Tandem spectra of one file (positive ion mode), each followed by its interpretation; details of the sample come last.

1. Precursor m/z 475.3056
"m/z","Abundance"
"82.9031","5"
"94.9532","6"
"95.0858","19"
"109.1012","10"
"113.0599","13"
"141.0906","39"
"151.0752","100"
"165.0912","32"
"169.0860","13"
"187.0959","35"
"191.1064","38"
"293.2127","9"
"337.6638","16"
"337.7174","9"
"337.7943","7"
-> The ion is C28H43O6+. Estimated probability 0.99. RT = 5.3 min.
Peaks:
95.0858: C7H11+
109.1012: C8H13+
113.0599: C6H9O2+
141.0906: C8H13O2+
151.0752: C9H11O2+
165.0912: C10H13O2+
169.0860: C9H13O3+
187.0959: C9H15O4+
191.1064: C12H15O2+

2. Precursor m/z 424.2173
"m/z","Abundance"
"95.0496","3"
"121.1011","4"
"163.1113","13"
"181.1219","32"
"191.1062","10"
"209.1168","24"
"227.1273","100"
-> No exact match. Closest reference: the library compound, CC1=C(COC2OC(CO)C(O)C(O)C2O)C(C(CO)C(=O)O)CC1 ([M+NH4]+ 380.1915), shifted by +44.0262 (+C2H4O). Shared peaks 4, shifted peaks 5. Ion C18H34NO10+, neutral C18H30O10. The formula is firmer than the structure. RT = 4.4 min.
Peaks:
95.0496: C6H7O+
121.1011: C9H13+
163.1113: C11H15O+
181.1219: C11H17O2+
191.1062: C12H15O2+
209.1168: C12H17O3+
227.1273: C12H19O4+ (C6H15NO6 lost)

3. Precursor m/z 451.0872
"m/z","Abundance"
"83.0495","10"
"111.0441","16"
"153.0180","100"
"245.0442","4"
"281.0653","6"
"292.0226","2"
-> The ion is C20H19O12+. Estimated probability 1.00. RT = 5.0 min.
Peaks:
83.0495: C5H7O+
111.0441: C6H7O2+
153.0180: C7H5O4+
281.0653: C13H13O7+ (C7H6O5 lost)

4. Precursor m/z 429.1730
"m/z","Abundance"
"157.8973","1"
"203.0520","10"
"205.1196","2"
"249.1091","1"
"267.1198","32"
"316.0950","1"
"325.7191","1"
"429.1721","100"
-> Ion C18H30NaO10+, likely [M+Na]+ of C18H30O10; structure open. Estimated probability 0.97. RT = 4.4 min.
Possible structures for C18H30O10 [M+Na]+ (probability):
CC(CC=CCC(C)C(CC(=O)O)OC1OC(CO)C(O)C(O)C1O)C(=O)O (10%)
other (90%)
Peaks:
203.0520: C6H12NaO6+
205.1196: C11H18NaO2+
249.1091: C12H18NaO4+ (C6H12O6 lost)
267.1198: C12H20NaO5+ (C6H10O5 lost)
429.1721: C18H30NaO10+ precursor

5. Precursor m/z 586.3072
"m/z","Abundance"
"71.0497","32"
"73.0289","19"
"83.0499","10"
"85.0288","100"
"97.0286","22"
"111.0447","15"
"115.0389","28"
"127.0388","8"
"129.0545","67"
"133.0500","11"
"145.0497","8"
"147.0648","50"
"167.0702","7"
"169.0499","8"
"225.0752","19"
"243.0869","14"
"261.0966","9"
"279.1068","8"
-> Ion C25H48NO14+, likely [M+NH4]+ of C25H44O14; structure open. Estimated probability 0.98. RT = 4.8 min.
Peaks:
71.0497: C4H7O+
73.0289: C3H5O2+
83.0499: C5H7O+
85.0288: C4H5O2+
97.0286: C5H5O2+
111.0447: C6H7O2+
115.0389: C5H7O3+
127.0388: C6H7O3+
129.0545: C6H9O3+
133.0500: C5H9O4+
145.0497: C6H9O4+
147.0648: C6H11O4+
167.0702: C9H11O3+
169.0499: C8H9O4+
225.0752: C11H13O5+
243.0869: C11H15O6+
261.0966: C11H17O7+
279.1068: C11H19O8+

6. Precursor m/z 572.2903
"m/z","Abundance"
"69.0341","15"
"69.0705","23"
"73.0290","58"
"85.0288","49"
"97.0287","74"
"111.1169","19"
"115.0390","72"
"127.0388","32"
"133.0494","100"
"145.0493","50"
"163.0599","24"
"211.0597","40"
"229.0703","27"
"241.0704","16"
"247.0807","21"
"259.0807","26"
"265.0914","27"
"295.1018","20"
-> Ion C24H46NO14+, likely [M+NH4]+ of C24H42O14; structure open. Estimated probability 0.99. RT = 5.1 min.
Peaks:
69.0341: C4H5O+
69.0705: C5H9+
73.0290: C3H5O2+
85.0288: C4H5O2+
97.0287: C5H5O2+
111.1169: C8H15+
115.0390: C5H7O3+
127.0388: C6H7O3+
133.0494: C5H9O4+
145.0493: C6H9O4+
163.0599: C6H11O5+
211.0597: C10H11O5+
229.0703: C10H13O6+
241.0704: C11H13O6+
247.0807: C10H15O7+
259.0807: C11H15O7+
265.0914: C10H17O8+
295.1018: C11H19O9+

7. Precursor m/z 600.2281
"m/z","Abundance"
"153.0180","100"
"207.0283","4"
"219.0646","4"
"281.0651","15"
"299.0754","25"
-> Ion C27H38NO14+, likely [M+NH4]+ of C27H34O14; structure open. Estimated probability 0.88. RT = 4.8 min.
Peaks:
153.0180: C7H5O4+
281.0651: C13H13O7+
299.0754: C13H15O8+

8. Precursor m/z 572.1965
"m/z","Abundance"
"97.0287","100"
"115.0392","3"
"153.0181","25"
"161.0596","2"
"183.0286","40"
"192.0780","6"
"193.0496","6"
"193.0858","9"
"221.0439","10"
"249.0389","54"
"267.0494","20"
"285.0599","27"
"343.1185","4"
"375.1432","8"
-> Ion C25H34NO14+, likely [M+NH4]+ of C25H30O14; structure open. Estimated probability 0.98. RT = 4.4 min.
Peaks:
97.0287: C5H5O2+
153.0181: C7H5O4+
183.0286: C8H7O5+
193.0496: C10H9O4+
193.0858: C11H13O3+
221.0439: C11H9O5+
249.0389: C12H9O6+
267.0494: C12H11O7+
285.0599: C12H13O8+
375.1432: C20H23O7+ (C5H11NO7 lost)

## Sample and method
Organism: Loropetalum chinense
Acquired on: Orbitrap Fusion
Sample: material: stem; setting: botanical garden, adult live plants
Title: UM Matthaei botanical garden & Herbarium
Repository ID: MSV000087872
